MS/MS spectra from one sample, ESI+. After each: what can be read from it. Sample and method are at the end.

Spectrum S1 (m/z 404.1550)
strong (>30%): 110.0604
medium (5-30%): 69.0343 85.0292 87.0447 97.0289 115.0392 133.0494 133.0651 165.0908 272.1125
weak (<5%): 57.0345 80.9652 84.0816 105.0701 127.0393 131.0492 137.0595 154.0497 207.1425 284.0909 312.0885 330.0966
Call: Ion C17H26NO10+, likely [M+H]+ of C17H25NO10; structure open. CE 27.5.
Ranked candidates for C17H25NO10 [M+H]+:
- OCC1(O)COC(OCC2OC(OCc3cccnc3)C(O)C(O)C2O)C1O (in silico) (17%)
- not listed (83%)
Peak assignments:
- m/z 69.0343 C4H5O+
- m/z 85.0292 C4H5O2+
- m/z 87.0447 C4H7O2+
- m/z 97.0289 C5H5O2+
- m/z 110.0604 C6H8NO+
- m/z 115.0392 C5H7O3+
- m/z 133.0494 C5H9O4+
- m/z 133.0651 C9H9O+
- m/z 137.0595 C8H9O2+
- m/z 154.0497 C7H8NO3+
- m/z 165.0908 C10H13O2+
- m/z 272.1125 C12H18NO6+

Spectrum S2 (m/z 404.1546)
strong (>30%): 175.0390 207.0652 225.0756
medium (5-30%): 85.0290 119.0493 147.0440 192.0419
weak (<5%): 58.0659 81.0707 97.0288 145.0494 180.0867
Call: The ion is C17H26NO10+. Likely class: Organooxygen compounds. CE 27.5.
Peak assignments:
- m/z 85.0290 C4H5O2+
- m/z 119.0493 C8H7O+
- m/z 147.0440 C9H7O2+
- m/z 175.0390 C10H7O3+
- m/z 207.0652 C11H11O4+
- m/z 225.0756 C11H13O5+

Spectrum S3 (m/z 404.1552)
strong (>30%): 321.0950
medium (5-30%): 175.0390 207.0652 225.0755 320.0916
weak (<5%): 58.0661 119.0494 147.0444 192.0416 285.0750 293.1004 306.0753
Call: Unassigned. CE 27.5.

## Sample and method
Study organism: Coptis chinensis
Mass spectrometer: Q Exactive
Study: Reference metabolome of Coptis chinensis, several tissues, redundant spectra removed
